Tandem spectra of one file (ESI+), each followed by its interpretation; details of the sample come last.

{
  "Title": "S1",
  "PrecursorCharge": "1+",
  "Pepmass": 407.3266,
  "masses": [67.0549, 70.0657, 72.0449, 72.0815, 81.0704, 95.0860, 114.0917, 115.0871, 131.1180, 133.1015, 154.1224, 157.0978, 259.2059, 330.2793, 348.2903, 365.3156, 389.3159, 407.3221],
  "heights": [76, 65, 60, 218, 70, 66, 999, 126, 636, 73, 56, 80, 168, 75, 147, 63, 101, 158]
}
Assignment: C24H43N2O3+; most likely C24H42N2O3 as [M+H]+. No structure assigned. Confidence 0.71. Retention time: 4.5 min.
Peaks: 389.3159 = C24H41N2O2+ loss of H2O | 365.3156 = C22H41N2O2+ loss of C2H2O | 348.2903 = C22H38NO2+ loss of C2H5NO | 330.2793 = C22H36NO+ loss of C2H7NO2 | 259.2059 = C18H27O+ loss of C6H16N2O2 | 157.0978 = C7H13N2O2+ | 154.1224 = C9H16NO+ | 133.1015 = C10H13+ | 131.1180 = C6H15N2O+ | 115.0871 = C5H11N2O+ | 114.0917 = C6H12NO+ | 95.0860 = C7H11+ | 81.0704 = C6H9+ | 72.0815 = C4H10N+ | 72.0449 = C3H6NO+ | 70.0657 = C4H8N+ | 67.0549 = C5H7+

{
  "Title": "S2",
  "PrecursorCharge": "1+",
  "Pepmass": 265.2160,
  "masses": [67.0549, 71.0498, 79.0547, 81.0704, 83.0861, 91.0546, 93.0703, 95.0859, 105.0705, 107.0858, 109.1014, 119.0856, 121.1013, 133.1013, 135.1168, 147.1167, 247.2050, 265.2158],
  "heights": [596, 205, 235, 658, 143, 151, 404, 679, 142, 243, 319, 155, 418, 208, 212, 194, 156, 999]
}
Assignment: The ion is C17H29O2+. Class: Fatty Acyls. Confidence 1.00. Retention time: 4.5 min.
Peaks: 265.2158 = precursor | 247.2050 = C17H27O+ loss of H2O | 147.1167 = C11H15+ loss of C6H14O2 | 135.1168 = C10H15+ loss of C7H14O2 | 133.1013 = C10H13+ loss of C7H16O2 | 121.1013 = C9H13+ loss of C8H16O2 | 119.0856 = C9H11+ loss of C8H18O2 | 109.1014 = C8H13+ loss of C9H16O2 | 107.0858 = C8H11+ loss of C9H18O2 | 105.0705 = C8H9+ loss of C9H20O2 | 95.0859 = C7H11+ loss of C10H18O2 | 93.0703 = C7H9+ loss of C10H20O2 | 91.0546 = C7H7+ loss of C10H22O2 | 83.0861 = C6H11+ loss of C11H18O2 | 81.0704 = C6H9+ loss of C11H20O2 | 79.0547 = C6H7+ loss of C11H22O2 | 71.0498 = C4H7O+ loss of C13H22O | 67.0549 = C5H7+ loss of C12H22O2

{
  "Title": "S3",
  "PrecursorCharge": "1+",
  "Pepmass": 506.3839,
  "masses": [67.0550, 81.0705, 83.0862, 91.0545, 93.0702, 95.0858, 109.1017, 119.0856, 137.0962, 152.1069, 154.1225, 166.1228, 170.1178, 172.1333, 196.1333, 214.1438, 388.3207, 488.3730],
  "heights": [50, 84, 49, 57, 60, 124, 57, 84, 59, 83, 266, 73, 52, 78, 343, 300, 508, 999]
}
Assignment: C30H52NO5+; most likely C30H51NO5 as [M+H]+. No structure assigned. Confidence 0.82. Retention time: 4.5 min.
Peaks: 488.3730 = C30H50NO4+ loss of H2O | 388.3207 = C25H42NO2+ loss of C5H10O3 | 214.1438 = C11H20NO3+ | 196.1333 = C11H18NO2+ | 172.1333 = C9H18NO2+ | 170.1178 = C9H16NO2+ | 166.1228 = C10H16NO+ | 154.1225 = C9H16NO+ | 152.1069 = C9H14NO+ | 137.0962 = C9H13O+ | 119.0856 = C9H11+ | 109.1017 = C8H13+ | 95.0858 = C7H11+ | 93.0702 = C7H9+ | 91.0545 = C7H7+ | 83.0862 = C6H11+ | 81.0705 = C6H9+ | 67.0550 = C5H7+

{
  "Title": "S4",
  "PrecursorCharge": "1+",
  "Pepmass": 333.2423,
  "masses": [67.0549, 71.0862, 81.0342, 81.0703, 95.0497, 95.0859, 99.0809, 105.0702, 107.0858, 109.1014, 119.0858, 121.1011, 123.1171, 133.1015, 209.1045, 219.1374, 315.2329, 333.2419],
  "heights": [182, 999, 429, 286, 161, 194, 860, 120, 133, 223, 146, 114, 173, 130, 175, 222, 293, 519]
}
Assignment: The ion is C21H33O3+. Confidence 0.98. Retention time: 4.5 min.
Peaks: 333.2419 = precursor | 315.2329 = C21H31O2+ loss of H2O | 219.1374 = C14H19O2+ loss of C7H14O | 133.1015 = C10H13+ | 123.1171 = C9H15+ | 121.1011 = C9H13+ | 119.0858 = C9H11+ | 109.1014 = C8H13+ | 107.0858 = C8H11+ | 105.0702 = C8H9+ | 99.0809 = C6H11O+ | 95.0859 = C7H11+ | 95.0497 = C6H7O+ | 81.0703 = C6H9+ | 81.0342 = C5H5O+ | 71.0862 = C5H11+ | 67.0549 = C5H7+

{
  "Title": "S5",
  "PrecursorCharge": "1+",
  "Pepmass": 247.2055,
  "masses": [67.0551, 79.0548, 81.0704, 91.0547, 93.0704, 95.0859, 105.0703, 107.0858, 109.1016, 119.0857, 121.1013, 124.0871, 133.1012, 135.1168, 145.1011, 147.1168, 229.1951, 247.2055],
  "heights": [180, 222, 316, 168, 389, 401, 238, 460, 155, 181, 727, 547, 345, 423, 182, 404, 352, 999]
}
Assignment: The ion is C17H27O+. Confidence 1.00. Co-elutes with S2, which gives this ion as a fragment: possibly formed in the source. Retention time: 4.6 min.
Peaks: 247.2055 = precursor | 229.1951 = C17H25+ loss of H2O | 147.1168 = C11H15+ loss of C6H12O | 145.1011 = C11H13+ loss of C6H14O | 135.1168 = C10H15+ loss of C7H12O | 133.1012 = C10H13+ loss of C7H14O | 121.1013 = C9H13+ loss of C8H14O | 119.0857 = C9H11+ loss of C8H16O | 109.1016 = C8H13+ loss of C9H14O | 107.0858 = C8H11+ loss of C9H16O | 105.0703 = C8H9+ loss of C9H18O | 95.0859 = C7H11+ loss of C10H16O | 93.0704 = C7H9+ loss of C10H18O | 91.0547 = C7H7+ loss of C10H20O | 81.0704 = C6H9+ loss of C11H18O | 79.0548 = C6H7+ loss of C11H20O | 67.0551 = C5H7+ loss of C12H20O

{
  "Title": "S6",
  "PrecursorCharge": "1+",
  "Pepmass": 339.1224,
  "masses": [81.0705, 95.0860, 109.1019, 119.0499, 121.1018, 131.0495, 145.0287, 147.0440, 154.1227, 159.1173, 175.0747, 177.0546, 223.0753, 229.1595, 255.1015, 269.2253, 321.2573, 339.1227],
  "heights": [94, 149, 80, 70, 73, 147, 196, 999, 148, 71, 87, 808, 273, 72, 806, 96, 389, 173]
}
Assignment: [M+H]+ of C20H18O5: Demethoxycurcumin, COc1cc(C=CC(=O)CC(=O)C=Cc2ccc(O)cc2)ccc1O. Confidence 0.93. Retention time: 4.6 min.
Peaks: 339.1227 = precursor | 255.1015 = C16H15O3+ loss of C4H4O2 | 223.0753 = C15H11O2+ loss of C5H8O3 | 177.0546 = C10H9O3+ feruloyl acylium | 175.0747 = C11H11O2+ loss of C9H8O3 | 159.1173 = C12H15+ loss of C8H4O5 | 147.0440 = C9H7O2+ coumaroyl acylium | 145.0287 = C9H5O2+ loss of C11H14O3 | 131.0495 = C9H7O+ | 121.1018 = C9H13+ | 119.0499 = C8H7O+ from *C=Cc1ccc(O)cc1 | 109.1019 = C8H13+ | 95.0860 = C7H11+ | 81.0705 = C6H9+
Ranked candidates for C20H18O5 [M+H]+: Demethoxycurcumin, COc1cc(C=CC(=O)CC(=O)C=Cc2ccc(O)cc2)ccc1O, p=0.93 | not listed, p=0.07

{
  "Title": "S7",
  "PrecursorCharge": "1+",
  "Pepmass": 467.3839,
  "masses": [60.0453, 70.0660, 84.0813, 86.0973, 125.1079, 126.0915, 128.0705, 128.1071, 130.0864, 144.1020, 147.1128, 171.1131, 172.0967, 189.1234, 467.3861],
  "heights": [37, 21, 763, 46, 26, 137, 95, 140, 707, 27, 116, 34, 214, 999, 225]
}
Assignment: The ion is C27H51N2O4+. Confidence 0.93. Retention time: 4.6 min.
Peaks: 467.3861 = precursor | 189.1234 = C8H17N2O3+ | 172.0967 = C8H14NO3+ | 147.1128 = C6H15N2O2+ | 130.0864 = C6H12NO2+ | 128.1071 = C7H14NO+ | 128.0705 = C6H10NO2+ | 126.0915 = C7H12NO+ | 86.0973 = C5H12N+ | 84.0813 = C5H10N+

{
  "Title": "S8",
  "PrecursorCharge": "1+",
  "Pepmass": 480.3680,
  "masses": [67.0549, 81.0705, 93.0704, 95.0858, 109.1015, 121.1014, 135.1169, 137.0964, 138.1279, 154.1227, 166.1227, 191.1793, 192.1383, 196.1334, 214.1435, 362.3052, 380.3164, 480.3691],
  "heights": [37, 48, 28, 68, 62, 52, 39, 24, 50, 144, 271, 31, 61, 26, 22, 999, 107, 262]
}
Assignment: The ion is C28H50NO5+. Confidence 0.95. Retention time: 4.6 min.
Peaks: 480.3691 = precursor | 380.3164 = C23H42NO3+ loss of C5H8O2 | 362.3052 = C23H40NO2+ loss of C5H10O3 | 192.1383 = C12H18NO+ | 166.1227 = C10H16NO+ | 154.1227 = C9H16NO+ | 138.1279 = C9H16N+ | 121.1014 = C9H13+ | 109.1015 = C8H13+ | 95.0858 = C7H11+ | 81.0705 = C6H9+

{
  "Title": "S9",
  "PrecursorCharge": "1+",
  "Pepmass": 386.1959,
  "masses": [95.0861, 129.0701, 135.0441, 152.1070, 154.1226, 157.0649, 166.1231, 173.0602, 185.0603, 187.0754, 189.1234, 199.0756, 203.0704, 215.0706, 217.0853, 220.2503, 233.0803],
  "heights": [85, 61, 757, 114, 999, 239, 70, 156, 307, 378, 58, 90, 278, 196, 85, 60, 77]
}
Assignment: Best ion formula, uncertain: C22H28NO5+. Confidence 0.55. Retention time: 4.7 min.
Peaks: 233.0803 = C13H13O4+ loss of C9H15NO | 217.0853 = C13H13O3+ loss of C9H15NO2 | 215.0706 = C13H11O3+ loss of C9H17NO2 | 203.0704 = C12H11O3+ loss of C10H17NO2 | 199.0756 = C13H11O2+ loss of C9H17NO3 | 187.0754 = C12H11O2+ loss of C10H17NO3 | 185.0603 = C12H9O2+ | 173.0602 = C11H9O2+ | 166.1231 = C10H16NO+ | 157.0649 = C11H9O+ | 154.1226 = C9H16NO+ | 152.1070 = C9H14NO+ | 135.0441 = C8H7O2+ | 129.0701 = C10H9+ | 95.0861 = C7H11+

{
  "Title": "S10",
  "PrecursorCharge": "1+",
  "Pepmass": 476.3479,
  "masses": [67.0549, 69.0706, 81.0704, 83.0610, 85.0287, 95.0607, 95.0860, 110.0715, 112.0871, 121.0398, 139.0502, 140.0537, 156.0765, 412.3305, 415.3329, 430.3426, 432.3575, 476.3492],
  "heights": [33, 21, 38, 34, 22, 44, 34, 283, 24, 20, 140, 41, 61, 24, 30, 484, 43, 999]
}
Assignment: The ion is C27H46N3O4+. Confidence 0.99. Retention time: 4.7 min.
Peaks: 476.3492 = precursor | 432.3575 = C26H46N3O2+ loss of CO2 | 430.3426 = C26H44N3O2+ loss of CH2O2 | 415.3329 = C26H43N2O2+ loss of CH3NO2 | 156.0765 = C6H10N3O2+ | 139.0502 = C6H7N2O2+ | 121.0398 = C6H5N2O+ | 112.0871 = C5H10N3+ | 110.0715 = C5H8N3+ | 95.0860 = C7H11+ | 95.0607 = C5H7N2+ | 85.0287 = C4H5O2+ | 83.0610 = C4H7N2+ | 81.0704 = C6H9+ | 69.0706 = C5H9+ | 67.0549 = C5H7+

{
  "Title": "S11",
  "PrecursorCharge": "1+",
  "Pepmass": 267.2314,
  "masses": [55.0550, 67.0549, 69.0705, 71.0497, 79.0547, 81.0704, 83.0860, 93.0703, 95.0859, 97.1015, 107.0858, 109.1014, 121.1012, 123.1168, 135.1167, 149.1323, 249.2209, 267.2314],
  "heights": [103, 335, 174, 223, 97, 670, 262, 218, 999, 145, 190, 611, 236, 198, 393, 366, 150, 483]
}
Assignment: The ion is C17H31O2+. Confidence 0.99. Retention time: 4.7 min.
Peaks: 267.2314 = precursor | 249.2209 = C17H29O+ loss of H2O | 149.1323 = C11H17+ loss of C6H14O2 | 135.1167 = C10H15+ loss of C7H16O2 | 123.1168 = C9H15+ loss of C8H16O2 | 121.1012 = C9H13+ loss of C8H18O2 | 109.1014 = C8H13+ loss of C9H18O2 | 107.0858 = C8H11+ loss of C9H20O2 | 97.1015 = C7H13+ loss of C10H18O2 | 95.0859 = C7H11+ loss of C10H20O2 | 93.0703 = C7H9+ loss of C10H22O2 | 83.0860 = C6H11+ loss of C11H20O2 | 81.0704 = C6H9+ loss of C11H22O2 | 79.0547 = C6H7+ loss of C11H24O2 | 71.0497 = C4H7O+ loss of C13H24O | 69.0705 = C5H9+ loss of C12H22O2 | 67.0549 = C5H7+ | 55.0550 = C4H7+

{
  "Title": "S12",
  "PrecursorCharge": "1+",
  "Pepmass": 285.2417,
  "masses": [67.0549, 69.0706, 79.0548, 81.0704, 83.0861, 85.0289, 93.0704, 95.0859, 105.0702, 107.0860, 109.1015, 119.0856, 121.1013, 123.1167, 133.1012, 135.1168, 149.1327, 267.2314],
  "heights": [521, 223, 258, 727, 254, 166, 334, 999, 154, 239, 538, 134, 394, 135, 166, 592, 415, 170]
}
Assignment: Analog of FA 18:2;O; mass difference -12.0000, -C. (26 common, 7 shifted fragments) Ion C17H33O3+, neutral C17H32O3. The scaffold is a hypothesis. Retention time: 4.7 min.
Peaks: 267.2314 = C17H31O2+ loss of H2O | 149.1327 = C11H17+ loss of C6H16O3 | 135.1168 = C10H15+ loss of C7H18O3 | 133.1012 = C10H13+ loss of C7H20O3 | 123.1167 = C9H15+ loss of C8H18O3 | 121.1013 = C9H13+ loss of C8H20O3 | 119.0856 = C9H11+ loss of C8H22O3 | 109.1015 = C8H13+ loss of C9H20O3 | 107.0860 = C8H11+ loss of C9H22O3 | 105.0702 = C8H9+ loss of C9H24O3 | 95.0859 = C7H11+ loss of C10H22O3 | 93.0704 = C7H9+ loss of C10H24O3 | 83.0861 = C6H11+ | 81.0704 = C6H9+ | 79.0548 = C6H7+ | 69.0706 = C5H9+ | 67.0549 = C5H7+

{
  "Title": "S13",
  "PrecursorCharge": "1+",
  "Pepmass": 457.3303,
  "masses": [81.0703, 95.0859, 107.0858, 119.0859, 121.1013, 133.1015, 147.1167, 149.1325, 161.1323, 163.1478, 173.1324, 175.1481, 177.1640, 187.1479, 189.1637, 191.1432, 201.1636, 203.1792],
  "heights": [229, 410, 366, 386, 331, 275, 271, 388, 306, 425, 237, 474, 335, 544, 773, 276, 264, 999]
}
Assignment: The ion is C29H45O4+. Confidence 1.00. Retention time: 4.7 min.
Peaks: 203.1792 = C15H23+ | 201.1636 = C15H21+ | 191.1432 = C13H19O+ | 189.1637 = C14H21+ | 187.1479 = C14H19+ | 177.1640 = C13H21+ | 175.1481 = C13H19+ | 173.1324 = C13H17+ | 163.1478 = C12H19+ | 161.1323 = C12H17+ | 149.1325 = C11H17+ | 147.1167 = C11H15+ | 133.1015 = C10H13+ | 121.1013 = C9H13+ | 119.0859 = C9H11+ | 107.0858 = C8H11+ | 95.0859 = C7H11+ | 81.0703 = C6H9+

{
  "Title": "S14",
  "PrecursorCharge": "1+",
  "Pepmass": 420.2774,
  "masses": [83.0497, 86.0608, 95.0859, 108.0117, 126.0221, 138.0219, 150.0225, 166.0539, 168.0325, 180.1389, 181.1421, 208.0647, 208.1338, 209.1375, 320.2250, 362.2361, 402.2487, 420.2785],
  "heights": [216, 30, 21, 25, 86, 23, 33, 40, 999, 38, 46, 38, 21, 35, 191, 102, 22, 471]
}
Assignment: The ion is C21H42NO5S+. Confidence 0.92. Retention time: 4.7 min.
Peaks: 420.2785 = precursor | 362.2361 = C18H36NO4S+ loss of C3H6O | 320.2250 = C16H34NO3S+ loss of C5H8O2 | 168.0325 = C4H10NO4S+ | 126.0221 = C2H8NO3S+ | 83.0497 = C5H7O+

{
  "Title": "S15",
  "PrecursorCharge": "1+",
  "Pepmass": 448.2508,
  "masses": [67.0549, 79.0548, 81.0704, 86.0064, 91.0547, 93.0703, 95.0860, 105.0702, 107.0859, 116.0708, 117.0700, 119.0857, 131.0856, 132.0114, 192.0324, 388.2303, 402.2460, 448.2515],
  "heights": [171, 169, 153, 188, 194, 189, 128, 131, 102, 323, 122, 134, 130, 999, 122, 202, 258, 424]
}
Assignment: Best formula C25H37NO4S as [M+H]+; not identified further. Retention time: 4.8 min.
Peaks: 448.2515 = precursor | 402.2460 = C24H36NO2S+ loss of CH2O2 | 388.2303 = C23H34NO2S+ loss of C2H4O2 | 192.0324 = C6H10NO4S+ | 132.0114 = C4H6NO2S+ | 131.0856 = C10H11+ | 119.0857 = C9H11+ | 117.0700 = C9H9+ | 116.0708 = C5H10NO2+ | 107.0859 = C8H11+ | 105.0702 = C8H9+ | 95.0860 = C7H11+ | 93.0703 = C7H9+ | 91.0547 = C7H7+ | 86.0064 = C3H4NS+ | 81.0704 = C6H9+ | 79.0548 = C6H7+ | 67.0549 = C5H7+

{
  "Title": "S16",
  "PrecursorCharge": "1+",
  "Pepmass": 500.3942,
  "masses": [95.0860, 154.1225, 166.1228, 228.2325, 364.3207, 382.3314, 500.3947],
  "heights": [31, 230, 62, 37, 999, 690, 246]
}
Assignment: C28H54NO6+; most likely C28H53NO6 as [M+H]+. No structure assigned. Class: Carboxylic acids and derivatives. Confidence 0.95. Retention time: 4.8 min.
Peaks: 500.3947 = precursor | 382.3314 = C23H44NO3+ loss of C5H10O3 | 364.3207 = C23H42NO2+ loss of C5H12O4 | 166.1228 = C10H16NO+ | 154.1225 = C9H16NO+

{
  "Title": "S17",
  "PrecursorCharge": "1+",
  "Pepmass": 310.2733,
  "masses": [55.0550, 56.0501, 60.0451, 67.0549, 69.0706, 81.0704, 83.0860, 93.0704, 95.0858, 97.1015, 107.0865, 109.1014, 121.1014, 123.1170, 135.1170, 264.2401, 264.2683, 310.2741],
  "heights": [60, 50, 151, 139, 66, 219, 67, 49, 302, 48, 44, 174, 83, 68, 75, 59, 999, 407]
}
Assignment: The ion is C19H36NO2+. Confidence 1.00. Retention time: 4.8 min.
Peaks: 310.2741 = precursor | 264.2683 = C18H34N+ loss of CH2O2 | 135.1170 = C10H15+ loss of C9H21NO2 | 123.1170 = C9H15+ loss of C10H21NO2 | 121.1014 = C9H13+ loss of C10H23NO2 | 109.1014 = C8H13+ | 107.0865 = C8H11+ | 97.1015 = C7H13+ | 95.0858 = C7H11+ | 93.0704 = C7H9+ | 83.0860 = C6H11+ | 81.0704 = C6H9+ | 69.0706 = C5H9+ | 67.0549 = C5H7+ | 60.0451 = C2H6NO+ | 56.0501 = C3H6N+ | 55.0550 = C4H7+

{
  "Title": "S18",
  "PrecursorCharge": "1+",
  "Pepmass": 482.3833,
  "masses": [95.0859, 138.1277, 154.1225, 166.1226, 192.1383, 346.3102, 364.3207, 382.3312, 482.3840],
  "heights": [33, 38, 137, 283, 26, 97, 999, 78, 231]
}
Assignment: Best ion formula, uncertain: C28H52NO5+. Confidence 0.80. Retention time: 4.9 min.
Peaks: 482.3840 = precursor | 382.3312 = C23H44NO3+ loss of C5H8O2 | 364.3207 = C23H42NO2+ loss of C5H10O3 | 346.3102 = C23H40NO+ loss of C5H12O4 | 166.1226 = C10H16NO+ | 154.1225 = C9H16NO+

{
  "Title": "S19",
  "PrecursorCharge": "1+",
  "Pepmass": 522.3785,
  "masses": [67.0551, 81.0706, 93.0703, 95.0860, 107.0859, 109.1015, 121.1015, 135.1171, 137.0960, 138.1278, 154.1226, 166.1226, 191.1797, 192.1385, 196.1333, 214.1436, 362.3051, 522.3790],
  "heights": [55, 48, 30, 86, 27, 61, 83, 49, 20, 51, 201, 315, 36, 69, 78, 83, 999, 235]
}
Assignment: The ion is C30H52NO6+. Confidence 0.91. Retention time: 4.9 min.
Peaks: 522.3790 = precursor | 362.3051 = C23H40NO2+ loss of C7H12O4 | 214.1436 = C11H20NO3+ | 196.1333 = C11H18NO2+ | 192.1385 = C12H18NO+ | 166.1226 = C10H16NO+ | 154.1226 = C9H16NO+ | 138.1278 = C9H16N+ | 135.1171 = C10H15+ | 121.1015 = C9H13+ | 109.1015 = C8H13+ | 95.0860 = C7H11+ | 81.0706 = C6H9+ | 67.0551 = C5H7+

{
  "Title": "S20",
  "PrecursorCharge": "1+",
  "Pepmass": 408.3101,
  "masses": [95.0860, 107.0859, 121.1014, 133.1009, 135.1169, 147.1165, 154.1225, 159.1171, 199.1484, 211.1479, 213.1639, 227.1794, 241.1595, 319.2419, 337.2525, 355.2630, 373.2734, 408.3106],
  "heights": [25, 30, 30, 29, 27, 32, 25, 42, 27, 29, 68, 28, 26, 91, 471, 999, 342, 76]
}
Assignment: The ion is C24H42NO4+. Confidence 1.00. Retention time: 4.9 min.
Peaks: 408.3106 = precursor | 373.2734 = C24H37O3+ loss of H2O + NH3 | 355.2630 = C24H35O2+ loss of 2 H2O + NH3 | 337.2525 = C24H33O+ loss of H9NO3 | 319.2419 = C24H31+ loss of H11NO4 | 213.1639 = C16H21+ loss of C8H21NO4 | 159.1171 = C12H15+

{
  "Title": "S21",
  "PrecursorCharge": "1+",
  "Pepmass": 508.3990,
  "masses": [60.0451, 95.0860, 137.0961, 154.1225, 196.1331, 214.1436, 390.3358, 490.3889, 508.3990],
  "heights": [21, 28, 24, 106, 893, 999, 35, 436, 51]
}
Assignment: Best ion formula, uncertain: C30H54NO5+. Confidence 0.60. Retention time: 4.9 min.
Peaks: 508.3990 = precursor | 490.3889 = C30H52NO4+ loss of H2O | 214.1436 = C11H20NO3+ | 196.1331 = C11H18NO2+ | 154.1225 = C9H16NO+

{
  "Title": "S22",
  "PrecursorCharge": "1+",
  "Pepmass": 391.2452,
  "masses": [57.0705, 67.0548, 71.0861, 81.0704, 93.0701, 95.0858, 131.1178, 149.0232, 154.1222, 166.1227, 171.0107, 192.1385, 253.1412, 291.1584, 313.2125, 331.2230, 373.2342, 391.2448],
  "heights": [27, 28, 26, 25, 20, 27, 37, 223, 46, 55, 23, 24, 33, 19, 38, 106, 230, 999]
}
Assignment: C21H36NaO5+; most likely C21H36O5 as [M+Na]+. No structure assigned. Confidence 0.92. Retention time: 4.9 min.
Peaks: 391.2448 = precursor | 373.2342 = C21H34NaO4+ loss of H2O | 253.1412 = C12H22NaO4+ loss of C9H14O | 149.0232 = C8H5O3+ | 95.0858 = C7H11+ | 93.0701 = C7H9+ | 81.0704 = C6H9+ | 71.0861 = C5H11+ | 67.0548 = C5H7+ | 57.0705 = C4H9+
Ranked candidates for C21H36O5 [M+Na]+: Carboprost, CCCCCC(C)(O)C=CC1C(O)CC(O)C1CC=CCCCC(=O)O, p=0.17 | not listed, p=0.83

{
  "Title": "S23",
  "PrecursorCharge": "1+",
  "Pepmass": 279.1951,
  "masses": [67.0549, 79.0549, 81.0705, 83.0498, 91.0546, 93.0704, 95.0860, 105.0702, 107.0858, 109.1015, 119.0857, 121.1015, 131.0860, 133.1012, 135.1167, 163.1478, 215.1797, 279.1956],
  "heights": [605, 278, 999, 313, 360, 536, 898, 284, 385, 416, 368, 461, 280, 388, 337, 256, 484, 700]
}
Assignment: The ion is C17H27O3+. Confidence 0.99. Retention time: 4.9 min.
Peaks: 279.1956 = precursor | 215.1797 = C16H23+ loss of CH2O2 + H2O | 163.1478 = C12H19+ loss of C5H8O3 | 135.1167 = C10H15+ loss of C7H12O3 | 133.1012 = C10H13+ loss of C7H14O3 | 131.0860 = C10H11+ loss of C7H16O3 | 121.1015 = C9H13+ loss of C8H14O3 | 119.0857 = C9H11+ loss of C8H16O3 | 109.1015 = C8H13+ loss of C9H14O3 | 107.0858 = C8H11+ loss of C9H16O3 | 105.0702 = C8H9+ loss of C9H18O3 | 95.0860 = C7H11+ loss of C10H16O3 | 93.0704 = C7H9+ loss of C10H18O3 | 91.0546 = C7H7+ loss of C10H20O3 | 83.0498 = C5H7O+ loss of C12H20O2 | 81.0705 = C6H9+ loss of C11H18O3 | 79.0549 = C6H7+ | 67.0549 = C5H7+

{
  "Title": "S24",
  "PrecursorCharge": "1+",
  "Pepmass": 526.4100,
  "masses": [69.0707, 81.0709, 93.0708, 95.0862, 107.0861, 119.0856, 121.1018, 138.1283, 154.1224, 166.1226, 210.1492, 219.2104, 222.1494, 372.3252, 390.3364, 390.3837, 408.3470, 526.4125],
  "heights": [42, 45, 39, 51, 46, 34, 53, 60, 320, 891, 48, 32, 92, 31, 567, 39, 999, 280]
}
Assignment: The ion is C30H56NO6+. Confidence 0.93. Retention time: 5.0 min.
Peaks: 526.4125 = precursor | 408.3470 = C25H46NO3+ loss of C5H10O3 | 390.3364 = C25H44NO2+ loss of C5H12O4 | 222.1494 = C13H20NO2+ | 210.1492 = C12H20NO2+ | 166.1226 = C10H16NO+ | 154.1224 = C9H16NO+ | 138.1283 = C9H16N+ | 121.1018 = C9H13+ | 107.0861 = C8H11+ | 95.0862 = C7H11+ | 81.0709 = C6H9+ | 69.0707 = C5H9+

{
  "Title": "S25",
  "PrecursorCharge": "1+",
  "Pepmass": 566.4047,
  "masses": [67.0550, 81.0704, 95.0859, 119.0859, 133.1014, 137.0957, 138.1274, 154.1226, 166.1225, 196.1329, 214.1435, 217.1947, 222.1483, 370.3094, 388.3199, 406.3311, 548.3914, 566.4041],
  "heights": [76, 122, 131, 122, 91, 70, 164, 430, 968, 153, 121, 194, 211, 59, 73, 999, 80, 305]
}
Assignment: Best ion formula, uncertain: C32H56NO7+. Confidence 0.70. Retention time: 5.0 min.
Peaks: 566.4041 = precursor | 406.3311 = C25H44NO3+ loss of C7H12O4 | 222.1483 = C13H20NO2+ | 217.1947 = C16H25+ | 214.1435 = C11H20NO3+ | 196.1329 = C11H18NO2+ | 166.1225 = C10H16NO+ | 154.1226 = C9H16NO+ | 138.1274 = C9H16N+ | 137.0957 = C9H13O+ | 133.1014 = C10H13+ | 119.0859 = C9H11+ | 95.0859 = C7H11+ | 81.0704 = C6H9+ | 67.0550 = C5H7+

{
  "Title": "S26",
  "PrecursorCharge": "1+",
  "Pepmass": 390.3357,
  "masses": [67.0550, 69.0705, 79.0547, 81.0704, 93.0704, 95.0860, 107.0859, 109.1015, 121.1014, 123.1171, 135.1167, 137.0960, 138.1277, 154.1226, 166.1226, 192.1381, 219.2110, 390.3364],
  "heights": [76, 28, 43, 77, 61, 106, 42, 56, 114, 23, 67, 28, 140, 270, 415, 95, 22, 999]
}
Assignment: The ion is C25H44NO2+. Confidence 0.97. Co-elutes with S24, which gives this ion as a fragment: possibly formed in the source. Retention time: 5.0 min.
Peaks: 390.3364 = precursor | 219.2110 = C16H27+ loss of C9H17NO2 | 192.1381 = C12H18NO+ loss of C13H26O | 166.1226 = C10H16NO+ | 154.1226 = C9H16NO+ | 138.1277 = C9H16N+ | 137.0960 = C9H13O+ | 135.1167 = C10H15+ | 123.1171 = C9H15+ | 121.1014 = C9H13+ | 109.1015 = C8H13+ | 107.0859 = C8H11+ | 95.0860 = C7H11+ | 93.0704 = C7H9+ | 81.0704 = C6H9+ | 79.0547 = C6H7+ | 69.0705 = C5H9+ | 67.0550 = C5H7+

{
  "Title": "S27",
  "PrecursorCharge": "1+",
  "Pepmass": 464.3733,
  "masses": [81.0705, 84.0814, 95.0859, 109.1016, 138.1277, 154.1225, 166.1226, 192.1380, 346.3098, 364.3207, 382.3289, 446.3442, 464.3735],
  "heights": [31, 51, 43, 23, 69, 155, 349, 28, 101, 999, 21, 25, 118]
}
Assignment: The ion is C28H50NO4+. Confidence 0.95. Retention time: 5.0 min.
Peaks: 464.3735 = precursor | 364.3207 = C23H42NO2+ loss of C5H8O2 | 346.3098 = C23H40NO+ loss of C5H10O3 | 166.1226 = C10H16NO+ | 154.1225 = C9H16NO+ | 138.1277 = C9H16N+ | 95.0859 = C7H11+ | 84.0814 = C5H10N+

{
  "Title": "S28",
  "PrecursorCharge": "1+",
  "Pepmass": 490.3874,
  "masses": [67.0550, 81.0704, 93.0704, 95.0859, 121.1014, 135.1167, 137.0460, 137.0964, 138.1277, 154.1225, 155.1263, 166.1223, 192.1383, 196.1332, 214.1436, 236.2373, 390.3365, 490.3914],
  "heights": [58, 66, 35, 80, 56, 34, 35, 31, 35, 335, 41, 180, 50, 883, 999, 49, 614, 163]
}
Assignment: The ion is C30H52NO4+. Confidence 0.93. Retention time: 5.0 min.
Peaks: 490.3914 = precursor | 390.3365 = C25H44NO2+ loss of C5H8O2 | 236.2373 = C16H30N+ | 214.1436 = C11H20NO3+ | 196.1332 = C11H18NO2+ | 192.1383 = C12H18NO+ | 166.1223 = C10H16NO+ | 154.1225 = C9H16NO+ | 121.1014 = C9H13+ | 95.0859 = C7H11+ | 81.0704 = C6H9+ | 67.0550 = C5H7+

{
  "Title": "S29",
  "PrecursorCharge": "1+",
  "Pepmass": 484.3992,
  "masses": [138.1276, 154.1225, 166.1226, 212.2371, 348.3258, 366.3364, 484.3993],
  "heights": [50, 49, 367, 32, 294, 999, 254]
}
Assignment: The ion is C28H54NO5+. Confidence 0.97. Retention time: 5.1 min.
Peaks: 484.3993 = precursor | 366.3364 = C23H44NO2+ loss of C5H10O3 | 348.3258 = C23H42NO+ loss of C5H12O4 | 166.1226 = C10H16NO+ | 154.1225 = C9H16NO+ | 138.1276 = C9H16N+

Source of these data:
Species: Homo sapiens
Mass spectrometer: Q Exactive
Sample: clinical group: rheumatoid arthritis; time: visit T3; method: C18 reverse phase, ESI positive, Q Exactive; material: feces; extract: methanol-water (1:1); treatment: anti-inflammatory diet
Study: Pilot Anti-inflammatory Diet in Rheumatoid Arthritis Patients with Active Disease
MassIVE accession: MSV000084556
